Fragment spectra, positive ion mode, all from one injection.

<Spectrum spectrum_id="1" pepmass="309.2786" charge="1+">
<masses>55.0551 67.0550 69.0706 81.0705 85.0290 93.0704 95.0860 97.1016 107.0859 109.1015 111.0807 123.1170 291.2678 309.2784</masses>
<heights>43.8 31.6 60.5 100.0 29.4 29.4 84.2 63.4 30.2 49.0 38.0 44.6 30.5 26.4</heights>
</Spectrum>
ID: Assigned ions: 123.1170 C9H15+, 109.1015 C8H13+, 97.1016 C7H13+, 95.0860 C7H11+, 81.0705 C6H9+, 69.0706 C5H9+. Ion formula C20H37O2+; adduct and structure open. Likely class: Fatty Acyls. Collision energy 27.5.

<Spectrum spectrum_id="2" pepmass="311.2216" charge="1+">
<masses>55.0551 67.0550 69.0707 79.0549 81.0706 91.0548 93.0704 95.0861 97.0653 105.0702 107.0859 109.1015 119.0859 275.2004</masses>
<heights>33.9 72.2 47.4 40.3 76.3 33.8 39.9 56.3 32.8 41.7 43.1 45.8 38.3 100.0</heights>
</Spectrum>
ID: Ion formula C18H31O4+; adduct and structure open. Likely class: Fatty Acyls. Collision energy 27.5.

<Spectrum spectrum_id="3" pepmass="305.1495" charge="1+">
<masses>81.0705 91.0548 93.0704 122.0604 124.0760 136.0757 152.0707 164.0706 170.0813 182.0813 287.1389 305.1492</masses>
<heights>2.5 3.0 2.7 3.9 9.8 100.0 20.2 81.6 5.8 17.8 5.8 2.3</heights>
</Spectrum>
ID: Ion formula C16H21N2O4+; adduct and structure open. Likely class: Pyridines and derivatives. Collision energy 27.5.

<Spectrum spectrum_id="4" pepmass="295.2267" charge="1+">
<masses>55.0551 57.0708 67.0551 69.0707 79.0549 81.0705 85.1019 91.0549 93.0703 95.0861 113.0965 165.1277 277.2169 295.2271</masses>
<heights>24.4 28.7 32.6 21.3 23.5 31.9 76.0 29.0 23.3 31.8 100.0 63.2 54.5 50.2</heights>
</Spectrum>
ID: Main product ions: 113.0965 C7H13O+, 85.1019 C6H13+. Ion formula C18H31O3+; adduct and structure open. Collision energy 27.5.
Chance of each structure for C18H30O3 [M+H]+: 8-(5-hexylfuran-2-yl)octanoic acid, CCCCCCc1ccc(CCCCCCCC(=O)O)o1, p=23%; something else, p=77%

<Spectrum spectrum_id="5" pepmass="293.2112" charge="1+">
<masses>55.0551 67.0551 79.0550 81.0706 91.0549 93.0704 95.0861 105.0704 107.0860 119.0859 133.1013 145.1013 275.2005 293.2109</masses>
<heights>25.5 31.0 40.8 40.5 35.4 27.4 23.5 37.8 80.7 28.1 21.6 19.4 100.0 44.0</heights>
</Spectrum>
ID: Ion formula C18H29O3+; adduct and structure open. Collision energy 27.5.

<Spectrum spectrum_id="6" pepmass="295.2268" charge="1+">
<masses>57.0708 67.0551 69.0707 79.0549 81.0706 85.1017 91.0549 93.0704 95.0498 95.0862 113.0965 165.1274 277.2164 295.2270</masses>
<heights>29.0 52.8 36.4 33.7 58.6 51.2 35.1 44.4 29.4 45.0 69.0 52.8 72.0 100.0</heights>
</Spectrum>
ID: Ion formula C18H31O3+; adduct and structure open. Collision energy 27.5.
Chance of each structure for C18H30O3 [M+H]+: 8-(5-hexylfuran-2-yl)octanoic acid, CCCCCCc1ccc(CCCCCCCC(=O)O)o1, p=23%; something else, p=77%

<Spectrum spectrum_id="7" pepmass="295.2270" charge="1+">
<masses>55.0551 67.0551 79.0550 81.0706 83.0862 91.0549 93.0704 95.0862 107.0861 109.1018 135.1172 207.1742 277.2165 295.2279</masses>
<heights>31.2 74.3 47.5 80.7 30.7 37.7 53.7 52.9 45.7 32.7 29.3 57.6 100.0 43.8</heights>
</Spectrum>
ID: Ion formula C18H31O3+; adduct and structure open. Collision energy 27.5.

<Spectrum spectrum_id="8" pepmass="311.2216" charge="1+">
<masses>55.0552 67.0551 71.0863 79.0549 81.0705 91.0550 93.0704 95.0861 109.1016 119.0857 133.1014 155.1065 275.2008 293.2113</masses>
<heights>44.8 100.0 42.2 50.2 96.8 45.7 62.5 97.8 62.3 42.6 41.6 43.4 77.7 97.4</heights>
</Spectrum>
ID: Fragment formulas: 293.2113 C18H29O3+, 275.2008 C18H27O2+, 95.0861 C7H11+, 93.0704 C7H9+, 81.0705 C6H9+, 67.0551 C5H7+. Ion formula C18H31O4+; adduct and structure open. Collision energy 27.5.

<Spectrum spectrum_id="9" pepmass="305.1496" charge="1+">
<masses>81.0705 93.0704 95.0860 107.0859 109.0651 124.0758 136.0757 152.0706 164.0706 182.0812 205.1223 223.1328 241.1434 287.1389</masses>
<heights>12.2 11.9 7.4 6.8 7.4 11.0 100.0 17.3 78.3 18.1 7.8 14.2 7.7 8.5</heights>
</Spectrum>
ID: Main product ions: 223.1328 C13H19O3+, 182.0812 C9H12NO3+, 164.0706 C9H10NO2+, 152.0706 C8H10NO2+, 136.0757 C8H10NO+, 81.0705 C6H9+. Ion formula C16H21N2O4+; adduct and structure open. Collision energy 27.5.

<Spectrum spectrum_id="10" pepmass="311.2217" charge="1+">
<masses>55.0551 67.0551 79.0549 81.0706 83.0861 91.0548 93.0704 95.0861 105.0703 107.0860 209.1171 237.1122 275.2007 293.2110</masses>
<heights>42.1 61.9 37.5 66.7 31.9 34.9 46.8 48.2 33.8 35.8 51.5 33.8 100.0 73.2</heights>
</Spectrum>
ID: Ion formula C18H31O4+; adduct and structure open. Collision energy 27.5.

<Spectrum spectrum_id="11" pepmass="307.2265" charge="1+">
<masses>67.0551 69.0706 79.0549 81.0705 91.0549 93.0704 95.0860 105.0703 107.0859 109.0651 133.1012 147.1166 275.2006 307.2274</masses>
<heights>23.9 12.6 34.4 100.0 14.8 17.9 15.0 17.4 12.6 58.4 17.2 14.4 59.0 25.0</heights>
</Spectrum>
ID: Ion formula C19H31O3+; adduct and structure open. Collision energy 27.5.

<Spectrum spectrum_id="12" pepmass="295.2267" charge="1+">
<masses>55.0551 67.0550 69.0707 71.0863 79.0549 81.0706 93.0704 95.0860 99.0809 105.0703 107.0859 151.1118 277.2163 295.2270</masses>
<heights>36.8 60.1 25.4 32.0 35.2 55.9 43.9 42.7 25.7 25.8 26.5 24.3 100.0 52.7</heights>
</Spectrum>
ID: Ion formula C18H31O3+; adduct and structure open. Collision energy 27.5.

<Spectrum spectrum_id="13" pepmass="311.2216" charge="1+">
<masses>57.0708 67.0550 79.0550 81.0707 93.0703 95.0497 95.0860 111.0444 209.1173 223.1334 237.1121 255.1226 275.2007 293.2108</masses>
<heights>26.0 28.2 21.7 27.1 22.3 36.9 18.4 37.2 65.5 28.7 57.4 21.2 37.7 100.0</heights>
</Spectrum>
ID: Assigned ions: 293.2108 C18H29O3+, 275.2007 C18H27O2+, 209.1173 C12H17O3+, 111.0444 C6H7O2+. Ion formula C18H31O4+; adduct and structure open. Collision energy 27.5.

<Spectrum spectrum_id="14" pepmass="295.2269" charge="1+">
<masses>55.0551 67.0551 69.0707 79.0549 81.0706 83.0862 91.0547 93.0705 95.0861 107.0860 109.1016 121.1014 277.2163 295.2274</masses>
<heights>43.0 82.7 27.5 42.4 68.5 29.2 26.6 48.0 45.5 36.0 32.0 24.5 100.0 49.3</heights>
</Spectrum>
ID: Ion formula C18H31O3+; adduct and structure open. Collision energy 27.5.

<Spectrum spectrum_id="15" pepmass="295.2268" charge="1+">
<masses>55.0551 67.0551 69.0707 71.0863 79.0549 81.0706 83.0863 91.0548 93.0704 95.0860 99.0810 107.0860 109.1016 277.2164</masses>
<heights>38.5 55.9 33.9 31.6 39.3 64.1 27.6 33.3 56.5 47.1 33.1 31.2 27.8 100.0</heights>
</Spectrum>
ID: Ion formula C18H31O3+; adduct and structure open. Collision energy 27.5.

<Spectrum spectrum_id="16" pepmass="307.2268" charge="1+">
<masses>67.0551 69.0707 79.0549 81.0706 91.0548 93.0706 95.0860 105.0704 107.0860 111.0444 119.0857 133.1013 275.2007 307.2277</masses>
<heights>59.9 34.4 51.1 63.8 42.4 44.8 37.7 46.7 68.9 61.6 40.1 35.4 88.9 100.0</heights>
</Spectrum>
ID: Ion formula C19H31O3+; adduct and structure open. Collision energy 27.5.

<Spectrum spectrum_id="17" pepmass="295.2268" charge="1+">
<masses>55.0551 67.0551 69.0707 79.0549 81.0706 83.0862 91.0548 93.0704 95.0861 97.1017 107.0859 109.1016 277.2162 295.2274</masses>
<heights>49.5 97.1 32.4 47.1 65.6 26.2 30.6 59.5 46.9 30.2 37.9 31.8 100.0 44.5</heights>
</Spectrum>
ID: Assigned ions: 277.2162 C18H29O2+, 93.0704 C7H9+, 81.0706 C6H9+, 67.0551 C5H7+. Ion formula C18H31O3+; adduct and structure open. Collision energy 27.5.

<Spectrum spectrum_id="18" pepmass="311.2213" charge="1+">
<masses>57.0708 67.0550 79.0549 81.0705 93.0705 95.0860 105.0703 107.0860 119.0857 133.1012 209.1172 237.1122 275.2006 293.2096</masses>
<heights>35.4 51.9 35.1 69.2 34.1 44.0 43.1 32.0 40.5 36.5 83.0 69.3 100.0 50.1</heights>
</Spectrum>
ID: Peaks explained: 275.2006 C18H27O2+, 209.1172 C12H17O3+. Ion formula C18H31O4+; adduct and structure open. Collision energy 27.5.

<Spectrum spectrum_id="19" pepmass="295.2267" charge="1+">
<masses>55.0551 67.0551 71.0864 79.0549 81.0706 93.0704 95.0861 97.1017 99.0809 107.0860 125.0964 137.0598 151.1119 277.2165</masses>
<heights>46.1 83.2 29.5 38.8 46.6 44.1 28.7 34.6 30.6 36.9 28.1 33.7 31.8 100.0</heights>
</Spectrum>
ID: Fragment formulas: 277.2165 C18H29O2+, 93.0704 C7H9+, 81.0706 C6H9+, 79.0549 C6H7+, 67.0551 C5H7+, 55.0551 C4H7+. Ion formula C18H31O3+; adduct and structure open. Collision energy 27.5.

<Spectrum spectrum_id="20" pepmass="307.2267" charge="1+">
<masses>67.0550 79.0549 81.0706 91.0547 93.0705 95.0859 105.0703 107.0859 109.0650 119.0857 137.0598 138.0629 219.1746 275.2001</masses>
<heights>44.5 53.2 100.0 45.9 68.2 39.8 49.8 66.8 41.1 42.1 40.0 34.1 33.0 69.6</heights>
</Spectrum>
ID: Peaks explained: 275.2001 C18H27O2+, 93.0705 C7H9+, 81.0706 C6H9+. Ion formula C19H31O3+; adduct and structure open. Collision energy 27.5.
Chance of each structure for C19H30O3 [M+H]+: CCC=CCC1C(=O)C=CC1CCCCCCCC(=O)OC, p=10%; something else, p=90%

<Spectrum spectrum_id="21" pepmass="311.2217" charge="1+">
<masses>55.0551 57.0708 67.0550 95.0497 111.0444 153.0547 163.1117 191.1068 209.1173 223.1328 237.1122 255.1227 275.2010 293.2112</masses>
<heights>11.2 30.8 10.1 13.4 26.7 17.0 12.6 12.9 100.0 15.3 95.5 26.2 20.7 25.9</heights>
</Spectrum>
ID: Ion formula C18H31O4+; adduct and structure open. Collision energy 27.5.

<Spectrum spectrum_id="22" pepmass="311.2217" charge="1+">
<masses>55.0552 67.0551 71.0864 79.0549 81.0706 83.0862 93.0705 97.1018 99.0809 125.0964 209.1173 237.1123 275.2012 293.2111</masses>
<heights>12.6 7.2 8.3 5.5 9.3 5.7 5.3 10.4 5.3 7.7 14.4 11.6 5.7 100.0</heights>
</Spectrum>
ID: C18H31O4+; most likely C18H30O4 as [M+H]+. No structure assigned. Collision energy 27.5.

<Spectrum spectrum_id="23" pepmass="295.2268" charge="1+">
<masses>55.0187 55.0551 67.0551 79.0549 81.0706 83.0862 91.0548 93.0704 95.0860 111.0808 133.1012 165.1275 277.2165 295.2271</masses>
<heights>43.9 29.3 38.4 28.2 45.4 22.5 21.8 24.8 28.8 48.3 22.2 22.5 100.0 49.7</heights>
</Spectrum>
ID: Assigned ions: 277.2165 C18H29O2+, 111.0808 C7H11O+, 81.0706 C6H9+, 55.0187 C3H3O+. Ion formula C18H31O3+; adduct and structure open. Collision energy 27.5.

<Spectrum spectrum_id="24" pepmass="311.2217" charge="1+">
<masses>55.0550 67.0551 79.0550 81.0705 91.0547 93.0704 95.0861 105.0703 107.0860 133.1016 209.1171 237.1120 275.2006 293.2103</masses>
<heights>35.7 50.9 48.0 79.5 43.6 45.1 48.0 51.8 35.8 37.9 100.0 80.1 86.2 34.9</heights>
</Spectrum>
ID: Ion formula C18H31O4+; adduct and structure open. Collision energy 27.5.

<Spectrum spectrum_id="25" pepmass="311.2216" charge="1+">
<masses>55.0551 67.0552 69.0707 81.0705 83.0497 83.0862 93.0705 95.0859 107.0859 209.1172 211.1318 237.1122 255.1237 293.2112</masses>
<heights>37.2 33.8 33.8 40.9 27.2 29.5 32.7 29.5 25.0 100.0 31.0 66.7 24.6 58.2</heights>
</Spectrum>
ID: Assigned ions: 293.2112 C18H29O3+, 209.1172 C12H17O3+, 81.0705 C6H9+, 55.0551 C4H7+. Ion formula C18H31O4+; adduct and structure open. Collision energy 27.5.

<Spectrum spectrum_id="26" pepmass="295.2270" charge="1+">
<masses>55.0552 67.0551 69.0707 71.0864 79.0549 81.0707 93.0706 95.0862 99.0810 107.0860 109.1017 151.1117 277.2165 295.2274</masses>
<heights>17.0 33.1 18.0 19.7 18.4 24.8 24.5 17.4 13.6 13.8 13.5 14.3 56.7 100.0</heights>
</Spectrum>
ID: Ion formula C18H31O3+; adduct and structure open. Collision energy 27.5.

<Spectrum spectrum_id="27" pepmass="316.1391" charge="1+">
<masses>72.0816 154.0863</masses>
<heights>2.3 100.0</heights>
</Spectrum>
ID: Ion formula C14H22NO7+; adduct and structure open. Collision energy 27.5.

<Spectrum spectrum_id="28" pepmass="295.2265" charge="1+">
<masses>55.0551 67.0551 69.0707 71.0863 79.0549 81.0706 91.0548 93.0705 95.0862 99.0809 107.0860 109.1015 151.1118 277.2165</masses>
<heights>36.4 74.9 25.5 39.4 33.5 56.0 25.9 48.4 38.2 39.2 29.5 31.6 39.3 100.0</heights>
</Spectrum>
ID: Ion formula C18H31O3+; adduct and structure open. Collision energy 27.5.

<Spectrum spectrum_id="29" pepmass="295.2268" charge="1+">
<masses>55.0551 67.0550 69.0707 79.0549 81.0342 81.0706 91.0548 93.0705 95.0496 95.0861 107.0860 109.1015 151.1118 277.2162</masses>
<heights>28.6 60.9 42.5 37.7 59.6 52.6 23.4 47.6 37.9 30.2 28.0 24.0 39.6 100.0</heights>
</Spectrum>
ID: Ion formula C18H31O3+; adduct and structure open. Collision energy 27.5.

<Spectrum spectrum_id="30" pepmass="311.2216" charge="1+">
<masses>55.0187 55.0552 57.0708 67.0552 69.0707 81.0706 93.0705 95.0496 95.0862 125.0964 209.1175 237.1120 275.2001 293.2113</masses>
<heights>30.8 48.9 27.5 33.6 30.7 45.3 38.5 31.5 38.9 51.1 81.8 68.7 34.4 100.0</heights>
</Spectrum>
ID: Peaks explained: 293.2113 C18H29O3+, 209.1175 C12H17O3+, 125.0964 C8H13O+, 95.0862 C7H11+, 81.0706 C6H9+, 55.0552 C4H7+. Ion formula C18H31O4+; adduct and structure open. Collision energy 27.5.

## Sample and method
Species named by the depositors: Causonis japonica
MS platform: Q Exactive
Title: Reference metabolome of Causonis japonica, several tissues, redundant spectra removed
